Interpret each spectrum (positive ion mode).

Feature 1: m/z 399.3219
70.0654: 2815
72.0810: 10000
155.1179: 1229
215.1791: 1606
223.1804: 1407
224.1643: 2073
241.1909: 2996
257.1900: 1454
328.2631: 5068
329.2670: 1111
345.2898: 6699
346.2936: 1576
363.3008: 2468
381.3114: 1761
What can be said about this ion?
Likely formula C22H42N2O4 ([M+H]+, ion C22H43N2O4+). (p = 0.97). Retention time: 3.3 min.
Assigned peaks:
  m/z 381.3114 C22H41N2O3+ (H2O lost)
  m/z 363.3008 C22H39N2O2+ (2 H2O lost)
  m/z 345.2898 C22H37N2O+ (3 H2O lost)
  m/z 328.2631 C22H34NO+ (H9NO3 lost)
  m/z 241.1909 C13H25N2O2+ (C9H18O2 lost)
  m/z 224.1643 C13H22NO2+ (C9H21NO2 lost)
  m/z 223.1804 C13H23N2O+ (C9H20O3 lost)
  m/z 215.1791 C16H23+ (C6H20N2O4 lost)
  m/z 155.1179 C8H15N2O+
  m/z 72.0810 C4H10N+
  m/z 70.0654 C4H8N+

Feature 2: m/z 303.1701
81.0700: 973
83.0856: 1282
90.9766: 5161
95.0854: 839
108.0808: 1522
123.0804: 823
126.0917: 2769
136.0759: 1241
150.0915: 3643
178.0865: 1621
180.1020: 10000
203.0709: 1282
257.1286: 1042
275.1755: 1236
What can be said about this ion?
Composition C17H23N2O3+; not identified further. (p = 0.98). Retention time: 3.4 min.
Assigned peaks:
  m/z 275.1755 C16H23N2O2+ (CO lost)
  m/z 257.1286 C15H17N2O2+ (C2H6O lost)
  m/z 203.0709 C12H11O3+ (C5H12N2 lost)
  m/z 180.1020 C10H14NO2+ (C7H9NO lost)
  m/z 178.0865 C10H12NO2+ (C7H11NO lost)
  m/z 150.0915 C9H12NO+ (C8H11NO2 lost)
  m/z 136.0759 C8H10NO+ (C9H13NO2 lost)
  m/z 126.0917 C7H12NO+ (C10H11NO2 lost)
  m/z 123.0804 C8H11O+ (C9H12N2O2 lost)
  m/z 108.0808 C7H10N+ (C10H13NO3 lost)
  m/z 95.0854 C7H11+
  m/z 83.0856 C6H11+
  m/z 81.0700 C6H9+

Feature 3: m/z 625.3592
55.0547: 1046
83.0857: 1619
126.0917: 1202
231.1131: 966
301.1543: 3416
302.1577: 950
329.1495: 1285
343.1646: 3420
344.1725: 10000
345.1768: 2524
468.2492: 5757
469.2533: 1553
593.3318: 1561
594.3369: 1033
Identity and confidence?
Likely formula C34H48N4O7 ([M+H]+, ion C34H49N4O7+). Likely class: Tetrapyrroles and derivatives. (p = 0.96). Retention time: 3.4 min.
Assigned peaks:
  m/z 593.3318 C33H45N4O6+ (CH4O lost)
  m/z 468.2492 C26H34N3O5+ (C8H15NO2 lost)
  m/z 344.1725 C19H24N2O4+•
  m/z 343.1646 C19H23N2O4+
  m/z 329.1495 C18H21N2O4+
  m/z 301.1543 C17H21N2O3+
  m/z 231.1131 C13H15N2O2+
  m/z 126.0917 C7H12NO+
  m/z 83.0857 C6H11+
  m/z 55.0547 C4H7+

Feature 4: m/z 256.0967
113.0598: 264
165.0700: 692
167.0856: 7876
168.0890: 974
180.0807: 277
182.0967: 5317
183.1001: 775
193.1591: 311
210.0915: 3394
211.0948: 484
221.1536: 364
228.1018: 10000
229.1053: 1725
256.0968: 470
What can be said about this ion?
Likely formula C15H13NO3 ([M+H]+, ion C15H14NO3+). (p = 0.75). Retention time: 3.4 min.
Assigned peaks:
  m/z 256.0968 C15H14NO3+ precursor
  m/z 228.1018 C14H14NO2+ (CO lost)
  m/z 210.0915 C14H12NO+ (CH2O2 lost)
  m/z 182.0967 C13H12N+ (C2H2O3 lost)
  m/z 167.0856 C13H11+ (C2H3NO3 lost)
  m/z 165.0700 C13H9+ (C2H5NO3 lost)
Possible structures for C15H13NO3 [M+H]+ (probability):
  0.31 O=Cc1ccc2n1C(Cc1ccccc1)C(=O)OC2
  0.69 other

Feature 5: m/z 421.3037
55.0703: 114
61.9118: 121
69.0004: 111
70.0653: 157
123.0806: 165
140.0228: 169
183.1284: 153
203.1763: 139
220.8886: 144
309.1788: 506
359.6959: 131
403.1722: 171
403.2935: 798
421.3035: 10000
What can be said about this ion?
Likely formula C22H42N2O4 ([M+Na]+, ion C22H42N2NaO4+). This ion alone may not settle the call. (p = 0.91). Retention time: 3.5 min.
Assigned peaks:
  m/z 421.3035 C22H42N2NaO4+ precursor
  m/z 403.2935 C22H40N2NaO3+ (H2O lost)
  m/z 309.1788 C14H26N2NaO4+ (C8H16 lost)
  m/z 123.0806 C8H11O+
  m/z 70.0653 C4H8N+

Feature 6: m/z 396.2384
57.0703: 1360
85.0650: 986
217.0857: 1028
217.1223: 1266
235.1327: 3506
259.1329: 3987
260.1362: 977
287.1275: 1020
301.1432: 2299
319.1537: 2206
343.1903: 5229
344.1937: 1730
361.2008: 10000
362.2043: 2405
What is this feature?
Likely formula C21H30O6 ([M+NH4]+, ion C21H34NO6+). (p = 0.99). Retention time: 3.5 min.
Assigned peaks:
  m/z 361.2008 C21H29O5+ (H2O + NH3 lost)
  m/z 343.1903 C21H27O4+ (2 H2O + NH3 lost)
  m/z 319.1537 C18H23O5+ (C3H11NO lost)
  m/z 301.1432 C18H21O4+ (C3H13NO2 lost)
  m/z 235.1327 C14H19O3+ (C7H15NO3 lost)
  m/z 217.1223 C14H17O2+ (C7H17NO4 lost)
  m/z 217.0857 C13H13O3+ (C8H21NO3 lost)
  m/z 85.0650 C5H9O+
  m/z 57.0703 C4H9+
Possible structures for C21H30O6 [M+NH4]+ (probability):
  0.15 CC(C)CC(=O)C1=C(O)C23CC(C(C)(C)O)C(C)(C)C2CC(=O)C3(O)C1=O
  0.06 CCC(C)C(=O)C1=C(O)C23CC(C(C)(C)O)C(C)(C)C2CC(=O)C3(O)C1=O
  0.04 Isohumulinone A, CC(C)=C1CC2(O)C(CC3(O)C(O)=C(C(=O)CC(C)C)C(=O)C32O)C1(C)C
  0.75 other

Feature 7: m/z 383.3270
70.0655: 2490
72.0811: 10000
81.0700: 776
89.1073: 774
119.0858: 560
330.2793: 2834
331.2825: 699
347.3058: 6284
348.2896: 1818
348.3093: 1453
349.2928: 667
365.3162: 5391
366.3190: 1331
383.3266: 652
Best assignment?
Likely formula C22H42N2O3 ([M+H]+, ion C22H43N2O3+). (p = 0.99). Retention time: 3.6 min.
Assigned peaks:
  m/z 383.3266 C22H43N2O3+ precursor
  m/z 365.3162 C22H41N2O2+ (H2O lost)
  m/z 348.2896 C22H38NO2+ (H2O + NH3 lost)
  m/z 347.3058 C22H39N2O+ (2 H2O lost)
  m/z 330.2793 C22H36NO+ (2 H2O + NH3 lost)
  m/z 119.0858 C9H11+
  m/z 89.1073 C4H13N2+
  m/z 81.0700 C6H9+
  m/z 72.0811 C4H10N+
  m/z 70.0655 C4H8N+

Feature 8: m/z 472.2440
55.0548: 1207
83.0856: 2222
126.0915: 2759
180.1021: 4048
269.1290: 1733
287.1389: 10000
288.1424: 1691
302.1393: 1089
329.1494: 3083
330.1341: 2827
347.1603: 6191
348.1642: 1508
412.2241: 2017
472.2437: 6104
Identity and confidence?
Likely formula C25H33N3O6 ([M+H]+, ion C25H34N3O6+). Likely class: Tetrapyrroles and derivatives. (p = 0.90). Retention time: 3.6 min.
Assigned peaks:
  m/z 472.2437 C25H34N3O6+ precursor
  m/z 412.2241 C23H30N3O4+ (C2H4O2 lost)
  m/z 347.1603 C18H23N2O5+ (C7H11NO lost)
  m/z 330.1341 C18H20NO5+ (C7H14N2O lost)
  m/z 329.1494 C18H21N2O4+ (C7H13NO2 lost)
  m/z 302.1393 C17H20NO4+ (C8H14N2O2 lost)
  m/z 287.1389 C16H19N2O3+ (C9H15NO3 lost)
  m/z 269.1290 C16H17N2O2+
  m/z 180.1021 C10H14NO2+
  m/z 126.0915 C7H12NO+
  m/z 83.0856 C6H11+
  m/z 55.0548 C4H7+

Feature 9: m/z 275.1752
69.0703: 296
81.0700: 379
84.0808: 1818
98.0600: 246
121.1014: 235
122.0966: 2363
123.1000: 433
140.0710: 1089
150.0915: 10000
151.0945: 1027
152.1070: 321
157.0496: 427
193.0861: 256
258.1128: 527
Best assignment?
Composition C16H23N2O2+; not identified further. (p = 0.94). Retention time: 3.9 min.
Assigned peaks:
  m/z 150.0915 C9H12NO+ (C7H11NO lost)
  m/z 140.0710 C7H10NO2+ (C9H13N lost)
  m/z 122.0966 C8H12N+ (C8H11NO2 lost)
  m/z 84.0808 C5H10N+ (C11H13NO2 lost)

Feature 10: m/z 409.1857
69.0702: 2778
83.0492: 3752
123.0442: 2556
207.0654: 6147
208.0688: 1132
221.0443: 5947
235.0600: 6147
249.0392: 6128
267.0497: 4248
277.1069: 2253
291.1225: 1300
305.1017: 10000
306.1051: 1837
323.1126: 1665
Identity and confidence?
Likely formula C21H28O8 ([M+H]+, ion C21H29O8+). (p = 0.91). Retention time: 3.9 min.
Assigned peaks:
  m/z 323.1126 C16H19O7+ (C5H10O lost)
  m/z 305.1017 C16H17O6+ (C5H12O2 lost)
  m/z 291.1225 C16H19O5+ (C5H10O3 lost)
  m/z 277.1069 C15H17O5+ (C6H12O3 lost)
  m/z 267.0497 C12H11O7+ (C9H18O lost)
  m/z 249.0392 C12H9O6+ (C9H20O2 lost)
  m/z 235.0600 C12H11O5+ (C9H18O3 lost)
  m/z 221.0443 C11H9O5+ (C10H20O3 lost)
  m/z 207.0654 C11H11O4+
  m/z 123.0442 C7H7O2+
  m/z 83.0492 C5H7O+
  m/z 69.0702 C5H9+

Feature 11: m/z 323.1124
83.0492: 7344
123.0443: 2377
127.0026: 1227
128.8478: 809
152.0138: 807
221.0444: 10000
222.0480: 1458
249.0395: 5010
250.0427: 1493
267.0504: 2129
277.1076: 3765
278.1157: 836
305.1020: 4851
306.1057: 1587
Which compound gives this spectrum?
Composition C16H19O7+; not identified further. (p = 1.00). Retention time: 3.9 min.
Assigned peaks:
  m/z 305.1020 C16H17O6+ (H2O lost)
  m/z 277.1076 C15H17O5+ (CH2O2 lost)
  m/z 267.0504 C12H11O7+ (C4H8 lost)
  m/z 249.0395 C12H9O6+ (C4H10O lost)
  m/z 221.0444 C11H9O5+ (C5H10O2 lost)
  m/z 127.0026 C5H3O4+ (C11H16O3 lost)
  m/z 123.0443 C7H7O2+
  m/z 83.0492 C5H7O+

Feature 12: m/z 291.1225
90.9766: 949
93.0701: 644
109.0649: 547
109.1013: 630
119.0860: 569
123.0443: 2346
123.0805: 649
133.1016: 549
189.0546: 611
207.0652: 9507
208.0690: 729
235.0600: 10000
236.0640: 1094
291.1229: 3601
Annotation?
Likely formula C16H18O5 ([M+H]+, ion C16H19O5+). (p = 0.79). Retention time: 3.9 min.
Assigned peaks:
  m/z 291.1229 C16H19O5+ precursor
  m/z 235.0600 C12H11O5+ (C4H8 lost)
  m/z 207.0652 C11H11O4+ (C5H8O lost)
  m/z 189.0546 C11H9O3+ (C5H10O2 lost)
  m/z 133.1016 C10H13+ (C6H6O5 lost)
  m/z 123.0805 C8H11O+ (C8H8O4 lost)
  m/z 123.0443 C7H7O2+ (C9H12O3 lost)
  m/z 119.0860 C9H11+ (C7H8O5 lost)
  m/z 109.1013 C8H13+ (C8H6O5 lost)
  m/z 109.0649 C7H9O+ (C9H10O4 lost)
  m/z 93.0701 C7H9+ (C9H10O5 lost)

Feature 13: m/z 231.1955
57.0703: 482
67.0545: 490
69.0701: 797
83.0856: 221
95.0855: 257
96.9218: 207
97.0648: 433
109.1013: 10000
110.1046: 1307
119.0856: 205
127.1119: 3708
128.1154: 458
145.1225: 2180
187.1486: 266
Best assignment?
Likely formula C13H26O3 ([M+H]+, ion C13H27O3+). Likely class: Fatty Acyls. (p = 0.98). Retention time: 4.1 min.
Assigned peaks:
  m/z 145.1225 C8H17O2+ (C5H10O lost)
  m/z 127.1119 C8H15O+ (C5H12O2 lost)
  m/z 109.1013 C8H13+ (C5H14O3 lost)
  m/z 97.0648 C6H9O+ (C7H18O2 lost)
  m/z 69.0701 C5H9+ (C8H18O3 lost)
  m/z 67.0545 C5H7+ (C8H20O3 lost)
  m/z 57.0703 C4H9+ (C9H18O3 lost)

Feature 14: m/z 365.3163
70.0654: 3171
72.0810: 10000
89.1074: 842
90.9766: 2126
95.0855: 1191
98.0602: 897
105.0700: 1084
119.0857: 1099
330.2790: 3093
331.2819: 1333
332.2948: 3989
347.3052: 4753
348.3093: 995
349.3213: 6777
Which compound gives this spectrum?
Likely formula C22H40N2O2 ([M+H]+, ion C22H41N2O2+). (p = 0.74). Retention time: 4.1 min.
Assigned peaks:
  m/z 347.3052 C22H39N2O+ (H2O lost)
  m/z 330.2790 C22H36NO+ (H2O + NH3 lost)
  m/z 119.0857 C9H11+
  m/z 105.0700 C8H9+
  m/z 98.0602 C5H8NO+
  m/z 95.0855 C7H11+
  m/z 89.1074 C4H13N2+
  m/z 72.0810 C4H10N+
  m/z 70.0654 C4H8N+

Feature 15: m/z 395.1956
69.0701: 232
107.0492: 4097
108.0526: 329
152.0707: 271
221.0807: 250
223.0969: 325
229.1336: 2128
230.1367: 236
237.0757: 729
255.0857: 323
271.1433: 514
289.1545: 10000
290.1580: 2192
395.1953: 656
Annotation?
Likely formula C23H26N2O4 ([M+H]+, ion C23H27N2O4+). (p = 0.97). Retention time: 4.1 min.
Assigned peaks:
  m/z 395.1953 C23H27N2O4+ precursor
  m/z 289.1545 C16H21N2O3+ (C7H6O lost)
  m/z 271.1433 C16H19N2O2+ (C7H8O2 lost)
  m/z 229.1336 C14H17N2O+ (C9H10O3 lost)
  m/z 107.0492 C7H7O+

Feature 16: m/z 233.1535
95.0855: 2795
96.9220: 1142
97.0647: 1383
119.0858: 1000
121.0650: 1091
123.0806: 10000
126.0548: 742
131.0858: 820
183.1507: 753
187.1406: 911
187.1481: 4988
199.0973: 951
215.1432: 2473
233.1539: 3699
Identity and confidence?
Composition C15H21O2+; not identified further. (p = 1.00). Retention time: 4.4 min.
Assigned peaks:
  m/z 233.1539 C15H21O2+ precursor
  m/z 215.1432 C15H19O+ (H2O lost)
  m/z 187.1481 C14H19+ (CH2O2 lost)
  m/z 131.0858 C10H11+ (C5H10O2 lost)
  m/z 123.0806 C8H11O+ (C7H10O lost)
  m/z 121.0650 C8H9O+ (C7H12O lost)
  m/z 119.0858 C9H11+ (C6H10O2 lost)
  m/z 97.0647 C6H9O+ (C9H12O lost)
  m/z 95.0855 C7H11+ (C8H10O2 lost)

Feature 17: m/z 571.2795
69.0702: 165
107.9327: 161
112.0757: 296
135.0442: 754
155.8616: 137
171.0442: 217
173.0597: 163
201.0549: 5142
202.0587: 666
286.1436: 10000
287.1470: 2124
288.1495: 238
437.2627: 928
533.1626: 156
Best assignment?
Composition C34H39N2O6+; not identified further. Likely class: Benzodioxoles. (p = 1.00). Retention time: 4.6 min.
Assigned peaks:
  m/z 286.1436 C17H20NO3+
  m/z 201.0549 C12H9O3+
  m/z 135.0442 C8H7O2+

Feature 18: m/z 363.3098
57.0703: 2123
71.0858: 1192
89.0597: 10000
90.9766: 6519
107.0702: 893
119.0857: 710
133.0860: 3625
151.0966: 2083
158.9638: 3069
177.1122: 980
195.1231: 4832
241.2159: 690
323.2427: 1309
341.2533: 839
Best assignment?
Likely formula C20H42O5 ([M+H]+, ion C20H43O5+). Likely class: Organooxygen compounds. (p = 0.95). Retention time: 6.0 min.
Assigned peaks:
  m/z 195.1231 C8H19O5+ (C12H24 lost)
  m/z 151.0966 C6H15O4+
  m/z 119.0857 C9H11+
  m/z 107.0702 C4H11O3+
  m/z 71.0858 C5H11+
  m/z 57.0703 C4H9+
Possible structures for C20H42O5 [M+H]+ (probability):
  0.30 3,6,9,12-Tetraoxatetracosan-1-ol, CCCCCCCCCCCCOCCOCCOCCOCCO
  0.03 2-[2-[2-[2-(3-methylundecoxy)ethoxy]ethoxy]ethoxy]ethanol, CCCCCCCCC(C)CCOCCOCCOCCOCCO
  0.03 2-[2-[2-(2-dodecan-2-yloxyethoxy)ethoxy]ethoxy]ethanol, CCCCCCCCCCC(C)OCCOCCOCCOCCO
  0.64 other

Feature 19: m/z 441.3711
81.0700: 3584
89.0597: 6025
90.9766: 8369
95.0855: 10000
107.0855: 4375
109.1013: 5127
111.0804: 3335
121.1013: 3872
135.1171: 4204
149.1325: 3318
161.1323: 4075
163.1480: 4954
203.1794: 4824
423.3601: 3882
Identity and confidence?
Composition C30H49O2+; not identified further. Likely class: Prenol lipids. (p = 1.00). Retention time: 6.0 min.
Assigned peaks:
  m/z 203.1794 C15H23+
  m/z 163.1480 C12H19+
  m/z 161.1323 C12H17+
  m/z 149.1325 C11H17+
  m/z 135.1171 C10H15+
  m/z 121.1013 C9H13+
  m/z 111.0804 C7H11O+
  m/z 109.1013 C8H13+
  m/z 107.0855 C8H11+
  m/z 95.0855 C7H11+
  m/z 81.0700 C6H9+

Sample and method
Organism or sample type: Homo sapiens
Mass spectrometer: Q Exactive
Study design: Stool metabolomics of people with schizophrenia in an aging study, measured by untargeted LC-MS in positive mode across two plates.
Material: stool
Clinical group: schizophrenia
Method: positive mode, Q Exactive
Data set: Schizophrenia and aging study
Accession: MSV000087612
